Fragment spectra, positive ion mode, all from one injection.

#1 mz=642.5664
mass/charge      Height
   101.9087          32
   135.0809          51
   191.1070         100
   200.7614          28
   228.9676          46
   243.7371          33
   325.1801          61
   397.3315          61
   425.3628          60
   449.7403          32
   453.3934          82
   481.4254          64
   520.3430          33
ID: Tentative composition C38H76NO6+. RT 21.2 min. CE 23.
Peak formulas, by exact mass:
- 481.4254 = C30H57O4+
- 453.3934 = C28H53O4+
- 425.3628 = C26H49O4+
- 397.3315 = C24H45O4+
- 191.1070 = C12H15O2+
- 135.0809 = C9H11O+

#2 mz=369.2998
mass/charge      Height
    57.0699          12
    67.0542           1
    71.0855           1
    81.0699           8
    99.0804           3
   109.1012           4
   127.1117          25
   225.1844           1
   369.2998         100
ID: Composition C22H41O4+; not identified further. May be an in-source fragment. (p = 1.00). RT 21.2 min. CE 23.
Peak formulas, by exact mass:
- 369.2998 = C22H41O4+ precursor
- 225.1844 = C14H25O2+
- 127.1117 = C8H15O+
- 109.1012 = C8H13+
- 99.0804 = C6H11O+
- 81.0699 = C6H9+
- 71.0855 = C5H11+
- 67.0542 = C5H7+
- 57.0699 = C4H9+

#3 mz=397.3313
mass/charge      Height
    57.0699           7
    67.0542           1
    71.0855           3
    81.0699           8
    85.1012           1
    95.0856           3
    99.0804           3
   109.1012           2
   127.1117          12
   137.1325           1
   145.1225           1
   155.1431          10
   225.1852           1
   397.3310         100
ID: Composition C24H45O4+; not identified further. May be an in-source fragment. (p = 0.99). RT 21.2 min. CE 23.
Peak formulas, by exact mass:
- 397.3310 = C24H45O4+ precursor
- 225.1852 = C14H25O2+
- 155.1431 = C10H19O+
- 145.1225 = C8H17O2+
- 137.1325 = C10H17+
- 127.1117 = C8H15O+
- 109.1012 = C8H13+
- 99.0804 = C6H11O+
- 95.0856 = C7H11+
- 85.1012 = C6H13+
- 81.0699 = C6H9+
- 71.0855 = C5H11+
- 67.0542 = C5H7+
- 57.0699 = C4H9+

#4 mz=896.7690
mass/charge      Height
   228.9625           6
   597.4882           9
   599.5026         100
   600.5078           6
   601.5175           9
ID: triacylglycerol; TG 54:6; C57H98O6; [M+NH4]+. RT 21.3 min. CE 23.
Peak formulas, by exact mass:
- 601.5175 = C39H69O4+
- 599.5026 = C39H67O4+
- 597.4882 = C39H65O4+

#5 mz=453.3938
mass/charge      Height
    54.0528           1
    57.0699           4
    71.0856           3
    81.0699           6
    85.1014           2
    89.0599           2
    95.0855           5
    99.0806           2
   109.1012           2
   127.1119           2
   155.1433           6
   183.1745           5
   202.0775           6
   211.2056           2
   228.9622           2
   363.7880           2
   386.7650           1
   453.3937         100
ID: Composition C28H53O4+; not identified further. May be an in-source fragment. (p = 0.94). RT 21.3 min. CE 23.
Peak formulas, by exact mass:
- 453.3937 = C28H53O4+ precursor
- 211.2056 = C14H27O+
- 183.1745 = C12H23O+
- 155.1433 = C10H19O+
- 127.1119 = C8H15O+
- 109.1012 = C8H13+
- 99.0806 = C6H11O+
- 95.0855 = C7H11+
- 85.1014 = C6H13+
- 81.0699 = C6H9+
- 71.0856 = C5H11+
- 57.0699 = C4H9+

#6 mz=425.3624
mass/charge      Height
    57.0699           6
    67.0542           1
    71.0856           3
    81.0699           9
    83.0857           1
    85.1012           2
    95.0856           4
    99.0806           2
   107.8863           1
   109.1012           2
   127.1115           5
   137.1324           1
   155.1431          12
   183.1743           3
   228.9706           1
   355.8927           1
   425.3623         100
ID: Composition C26H49O4+; not identified further. May be an in-source fragment. (p = 1.00). RT 21.4 min. CE 23.
Peak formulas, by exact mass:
- 425.3623 = C26H49O4+ precursor
- 183.1743 = C12H23O+
- 155.1431 = C10H19O+
- 137.1324 = C10H17+
- 127.1115 = C8H15O+
- 109.1012 = C8H13+
- 99.0806 = C6H11O+
- 95.0856 = C7H11+
- 85.1012 = C6H13+
- 83.0857 = C6H11+
- 81.0699 = C6H9+
- 71.0856 = C5H11+
- 67.0542 = C5H7+
- 57.0699 = C4H9+

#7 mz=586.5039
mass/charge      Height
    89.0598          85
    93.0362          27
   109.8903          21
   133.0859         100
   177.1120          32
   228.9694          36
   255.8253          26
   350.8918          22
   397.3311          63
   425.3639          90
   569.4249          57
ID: Tentative composition C34H68NO6+. RT 21.4 min. CE 23.
Peak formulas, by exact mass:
- 397.3311 = C24H45O4+

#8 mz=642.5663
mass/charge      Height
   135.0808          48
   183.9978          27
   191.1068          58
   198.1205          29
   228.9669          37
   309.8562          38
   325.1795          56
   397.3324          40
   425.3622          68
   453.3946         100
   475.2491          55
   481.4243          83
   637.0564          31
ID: Tentative composition C38H76NO6+. RT 21.4 min. CE 23.
Peak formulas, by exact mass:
- 481.4243 = C30H57O4+
- 453.3946 = C28H53O4+
- 425.3622 = C26H49O4+
- 191.1068 = C12H15O2+
- 135.0808 = C9H11O+

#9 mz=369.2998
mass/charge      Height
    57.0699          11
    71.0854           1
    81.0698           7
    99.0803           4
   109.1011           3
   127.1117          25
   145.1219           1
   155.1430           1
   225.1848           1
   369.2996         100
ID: Composition C22H41O4+; not identified further. May be an in-source fragment. (p = 1.00). RT 21.4 min. CE 23.
Peak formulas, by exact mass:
- 369.2996 = C22H41O4+ precursor
- 225.1848 = C14H25O2+
- 155.1430 = C10H19O+
- 145.1219 = C8H17O2+
- 127.1117 = C8H15O+
- 109.1011 = C8H13+
- 99.0803 = C6H11O+
- 81.0698 = C6H9+
- 71.0854 = C5H11+
- 57.0699 = C4H9+

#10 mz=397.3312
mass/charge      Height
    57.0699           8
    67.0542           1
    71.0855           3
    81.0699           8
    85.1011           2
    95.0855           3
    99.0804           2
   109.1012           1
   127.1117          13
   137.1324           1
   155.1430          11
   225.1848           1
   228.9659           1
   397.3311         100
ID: Composition C24H45O4+; not identified further. May be an in-source fragment. (p = 0.99). RT 21.4 min. CE 23.
Peak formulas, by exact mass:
- 397.3311 = C24H45O4+ precursor
- 225.1848 = C14H25O2+
- 155.1430 = C10H19O+
- 137.1324 = C10H17+
- 127.1117 = C8H15O+
- 109.1012 = C8H13+
- 99.0804 = C6H11O+
- 95.0855 = C7H11+
- 85.1011 = C6H13+
- 81.0699 = C6H9+
- 71.0855 = C5H11+
- 67.0542 = C5H7+
- 57.0699 = C4H9+

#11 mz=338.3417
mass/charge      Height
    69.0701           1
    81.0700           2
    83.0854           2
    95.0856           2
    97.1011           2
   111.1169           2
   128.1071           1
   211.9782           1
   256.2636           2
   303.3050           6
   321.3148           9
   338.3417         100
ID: [M+H]+ of C22H43NO. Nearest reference: FA 22:1 amide; the fit is partial. RT 21.4 min. CE 23.
Peak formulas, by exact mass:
- 338.3417 = C22H44NO+ precursor
- 321.3148 = C22H41O+
- 303.3050 = C22H39+
- 256.2636 = C16H34NO+
- 111.1169 = C8H15+
- 97.1011 = C7H13+
- 95.0856 = C7H11+
- 83.0854 = C6H11+
- 81.0700 = C6H9+
- 69.0701 = C5H9+

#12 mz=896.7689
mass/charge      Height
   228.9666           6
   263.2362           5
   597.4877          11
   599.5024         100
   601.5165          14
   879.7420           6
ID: triacylglycerol; TG 54:6; C57H98O6; [M+NH4]+. Only the total of carbons and double bonds is known. RT 21.5 min. CE 23.
Peak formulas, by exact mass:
- 879.7420 = C57H99O6+
- 599.5024 = C39H67O4+
- 597.4877 = C39H65O4+
- 263.2362 = C18H31O+

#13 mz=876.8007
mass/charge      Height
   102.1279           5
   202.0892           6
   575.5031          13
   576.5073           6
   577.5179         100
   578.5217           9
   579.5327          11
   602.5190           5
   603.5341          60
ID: Lipid: TG 52:2 (C55H102O6, [M+NH4]+). RT 21.5 min. CE 23.
Peak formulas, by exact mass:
- 603.5341 = C39H71O4+
- 579.5327 = C37H71O4+
- 577.5179 = C37H69O4+
- 575.5031 = C37H67O4+
- 102.1279 = C6H16N+

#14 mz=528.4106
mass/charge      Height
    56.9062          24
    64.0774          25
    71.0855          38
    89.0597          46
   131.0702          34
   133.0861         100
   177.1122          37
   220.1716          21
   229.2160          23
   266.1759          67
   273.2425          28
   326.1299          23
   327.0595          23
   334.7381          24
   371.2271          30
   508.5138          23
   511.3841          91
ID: Composition C26H58NO9+; not identified further. (p = 0.98). RT 21.5 min. CE 23.
Peak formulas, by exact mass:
- 511.3841 = C26H55O9+
- 371.2271 = C16H35O9+
- 273.2425 = C16H33O3+
- 266.1759 = C15H24NO3+
- 229.2160 = C14H29O2+
- 177.1122 = C8H17O4+
- 133.0861 = C6H13O3+
- 131.0702 = C6H11O3+
- 89.0597 = C4H9O2+
- 71.0855 = C5H11+

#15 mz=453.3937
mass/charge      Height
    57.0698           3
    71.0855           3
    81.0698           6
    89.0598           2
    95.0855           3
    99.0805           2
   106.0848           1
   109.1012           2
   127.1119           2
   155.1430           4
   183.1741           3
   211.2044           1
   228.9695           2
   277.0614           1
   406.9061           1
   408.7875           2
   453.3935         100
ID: Composition C28H53O4+; not identified further. May be an in-source fragment. (p = 0.94). RT 21.5 min. CE 23.
Peak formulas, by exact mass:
- 453.3935 = C28H53O4+ precursor
- 183.1741 = C12H23O+
- 155.1430 = C10H19O+
- 127.1119 = C8H15O+
- 109.1012 = C8H13+
- 99.0805 = C6H11O+
- 95.0855 = C7H11+
- 81.0698 = C6H9+
- 71.0855 = C5H11+
- 57.0698 = C4H9+

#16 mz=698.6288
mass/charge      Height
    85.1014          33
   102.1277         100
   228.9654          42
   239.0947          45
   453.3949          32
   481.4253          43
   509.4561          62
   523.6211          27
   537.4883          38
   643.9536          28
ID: Composition C42H84NO6+; not identified further. (p = 0.97). RT 21.5 min. CE 23.
Peak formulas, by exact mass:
- 537.4883 = C34H65O4+
- 509.4561 = C32H61O4+
- 481.4253 = C30H57O4+
- 453.3949 = C28H53O4+
- 85.1014 = C6H13+

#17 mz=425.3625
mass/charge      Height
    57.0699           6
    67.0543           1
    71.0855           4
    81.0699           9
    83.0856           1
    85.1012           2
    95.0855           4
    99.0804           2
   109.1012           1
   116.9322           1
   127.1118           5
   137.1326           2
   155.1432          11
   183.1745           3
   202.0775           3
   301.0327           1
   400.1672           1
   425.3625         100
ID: Composition C26H49O4+; not identified further. May be an in-source fragment. (p = 1.00). RT 21.6 min. CE 23.
Peak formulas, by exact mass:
- 425.3625 = C26H49O4+ precursor
- 183.1745 = C12H23O+
- 155.1432 = C10H19O+
- 137.1326 = C10H17+
- 127.1118 = C8H15O+
- 109.1012 = C8H13+
- 99.0804 = C6H11O+
- 95.0855 = C7H11+
- 85.1012 = C6H13+
- 83.0856 = C6H11+
- 81.0699 = C6H9+
- 71.0855 = C5H11+
- 67.0543 = C5H7+
- 57.0699 = C4H9+

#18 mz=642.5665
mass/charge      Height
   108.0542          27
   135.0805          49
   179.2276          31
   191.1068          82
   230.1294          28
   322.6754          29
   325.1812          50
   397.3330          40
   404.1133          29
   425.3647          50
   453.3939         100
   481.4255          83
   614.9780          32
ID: Tentative composition C38H76NO6+. RT 21.6 min. CE 23.
Peak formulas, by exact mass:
- 481.4255 = C30H57O4+
- 453.3939 = C28H53O4+
- 230.1294 = C15H18O2+•
- 191.1068 = C12H15O2+
- 135.0805 = C9H11O+

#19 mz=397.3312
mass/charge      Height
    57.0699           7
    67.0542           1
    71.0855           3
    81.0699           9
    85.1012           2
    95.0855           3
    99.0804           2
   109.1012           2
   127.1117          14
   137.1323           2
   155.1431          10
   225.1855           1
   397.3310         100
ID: Composition C24H45O4+; not identified further. Likely class: Fatty Acyls. May be an in-source fragment. (p = 0.99). RT 21.6 min. CE 23.
Peak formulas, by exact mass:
- 397.3310 = C24H45O4+ precursor
- 225.1855 = C14H25O2+
- 155.1431 = C10H19O+
- 137.1323 = C10H17+
- 127.1117 = C8H15O+
- 109.1012 = C8H13+
- 99.0804 = C6H11O+
- 95.0855 = C7H11+
- 85.1012 = C6H13+
- 81.0699 = C6H9+
- 71.0855 = C5H11+
- 67.0542 = C5H7+
- 57.0699 = C4H9+

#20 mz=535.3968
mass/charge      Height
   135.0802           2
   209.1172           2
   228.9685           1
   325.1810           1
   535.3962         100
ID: Composition C30H56NaO6+; not identified further. This ion alone may not settle the call. (p = 0.91). RT 21.6 min. CE 23.
Peak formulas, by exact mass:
- 535.3962 = C30H56NaO6+ precursor
- 209.1172 = C12H17O3+
- 135.0802 = C9H11O+

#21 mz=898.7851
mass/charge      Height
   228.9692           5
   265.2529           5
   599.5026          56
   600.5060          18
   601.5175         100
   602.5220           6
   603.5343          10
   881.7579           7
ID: [M+NH4]+ of TG 54:5, C57H100O6 (rule-based lipid annotation). RT 21.7 min. CE 23.
Peak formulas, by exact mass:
- 881.7579 = C57H101O6+
- 603.5343 = C39H71O4+
- 601.5175 = C39H69O4+
- 599.5026 = C39H67O4+
- 265.2529 = C18H33O+

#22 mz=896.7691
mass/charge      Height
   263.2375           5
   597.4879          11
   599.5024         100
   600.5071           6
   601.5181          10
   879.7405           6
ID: Level 3: TG 54:6 | C57H98O6 | [M+NH4]+. RT 21.7 min. CE 23.
Peak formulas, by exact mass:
- 879.7405 = C57H99O6+
- 601.5181 = C39H69O4+
- 599.5024 = C39H67O4+
- 597.4879 = C39H65O4+
- 263.2375 = C18H31O+

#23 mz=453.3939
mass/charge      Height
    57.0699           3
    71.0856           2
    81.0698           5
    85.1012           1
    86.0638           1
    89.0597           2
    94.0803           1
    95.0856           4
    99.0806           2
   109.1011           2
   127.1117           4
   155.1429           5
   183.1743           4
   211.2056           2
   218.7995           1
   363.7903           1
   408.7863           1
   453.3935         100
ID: Composition C28H53O4+; not identified further. May be an in-source fragment. (p = 0.94). RT 21.7 min. CE 23.
Peak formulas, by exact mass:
- 453.3935 = C28H53O4+ precursor
- 211.2056 = C14H27O+
- 183.1743 = C12H23O+
- 155.1429 = C10H19O+
- 127.1117 = C8H15O+
- 109.1011 = C8H13+
- 99.0806 = C6H11O+
- 95.0856 = C7H11+
- 85.1012 = C6H13+
- 81.0698 = C6H9+
- 71.0856 = C5H11+
- 57.0699 = C4H9+

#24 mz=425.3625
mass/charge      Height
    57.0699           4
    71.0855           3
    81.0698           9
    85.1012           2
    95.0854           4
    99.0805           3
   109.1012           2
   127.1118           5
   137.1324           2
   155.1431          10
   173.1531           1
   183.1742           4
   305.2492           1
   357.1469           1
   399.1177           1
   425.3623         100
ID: Composition C26H49O4+; not identified further. May be an in-source fragment. (p = 1.00). RT 21.7 min. CE 23.
Peak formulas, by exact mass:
- 425.3623 = C26H49O4+ precursor
- 183.1742 = C12H23O+
- 173.1531 = C10H21O2+
- 155.1431 = C10H19O+
- 137.1324 = C10H17+
- 127.1118 = C8H15O+
- 109.1012 = C8H13+
- 99.0805 = C6H11O+
- 95.0854 = C7H11+
- 85.1012 = C6H13+
- 81.0698 = C6H9+
- 71.0855 = C5H11+
- 57.0699 = C4H9+

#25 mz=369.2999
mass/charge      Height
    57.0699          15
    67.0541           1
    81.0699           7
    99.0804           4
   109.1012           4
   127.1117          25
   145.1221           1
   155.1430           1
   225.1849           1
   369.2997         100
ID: Composition C22H41O4+; not identified further. (p = 1.00). RT 21.8 min. CE 23.
Peak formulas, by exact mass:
- 369.2997 = C22H41O4+ precursor
- 225.1849 = C14H25O2+
- 155.1430 = C10H19O+
- 145.1221 = C8H17O2+
- 127.1117 = C8H15O+
- 109.1012 = C8H13+
- 99.0804 = C6H11O+
- 81.0699 = C6H9+
- 67.0541 = C5H7+
- 57.0699 = C4H9+

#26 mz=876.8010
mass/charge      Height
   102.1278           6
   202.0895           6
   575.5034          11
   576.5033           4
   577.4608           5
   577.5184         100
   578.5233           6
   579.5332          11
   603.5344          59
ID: Level 3: TG 52:2 | C55H102O6 | [M+NH4]+. RT 21.8 min. CE 23.
Peak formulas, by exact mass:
- 603.5344 = C39H71O4+
- 579.5332 = C37H71O4+
- 577.5184 = C37H69O4+
- 575.5034 = C37H67O4+
- 102.1278 = C6H16N+

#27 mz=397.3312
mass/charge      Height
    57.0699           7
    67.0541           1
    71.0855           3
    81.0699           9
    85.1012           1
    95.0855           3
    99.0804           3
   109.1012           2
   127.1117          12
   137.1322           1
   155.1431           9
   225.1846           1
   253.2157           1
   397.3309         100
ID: Composition C24H45O4+; not identified further. May be an in-source fragment. (p = 0.99). RT 21.8 min. CE 23.
Peak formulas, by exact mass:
- 397.3309 = C24H45O4+ precursor
- 253.2157 = C16H29O2+
- 225.1846 = C14H25O2+
- 155.1431 = C10H19O+
- 137.1322 = C10H17+
- 127.1117 = C8H15O+
- 109.1012 = C8H13+
- 99.0804 = C6H11O+
- 95.0855 = C7H11+
- 85.1012 = C6H13+
- 81.0699 = C6H9+
- 71.0855 = C5H11+
- 67.0541 = C5H7+
- 57.0699 = C4H9+

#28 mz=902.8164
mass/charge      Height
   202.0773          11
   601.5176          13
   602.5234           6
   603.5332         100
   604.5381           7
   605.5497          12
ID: triacylglycerol; TG 54:3; C57H104O6; [M+NH4]+. RT 21.8 min. CE 23.
Peak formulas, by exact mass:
- 605.5497 = C39H73O4+
- 603.5332 = C39H71O4+
- 601.5176 = C39H69O4+
- 202.0773 = C16H10+•

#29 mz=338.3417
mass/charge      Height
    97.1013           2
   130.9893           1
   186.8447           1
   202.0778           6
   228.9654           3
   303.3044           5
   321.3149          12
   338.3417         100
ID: Composition C22H44NO+; not identified further. (p = 1.00). RT 21.8 min. CE 23.
Peak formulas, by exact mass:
- 338.3417 = C22H44NO+ precursor
- 321.3149 = C22H41O+
- 303.3044 = C22H39+
- 97.1013 = C7H13+

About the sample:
Source: Homo sapiens
Instrument: Thermo Orbitrap Exploris 240
Time: 24 hours post infection
Treatment: mock infection
Strain: HFF-hTERT fibroblasts
Material: cultured fibroblast cells
Sample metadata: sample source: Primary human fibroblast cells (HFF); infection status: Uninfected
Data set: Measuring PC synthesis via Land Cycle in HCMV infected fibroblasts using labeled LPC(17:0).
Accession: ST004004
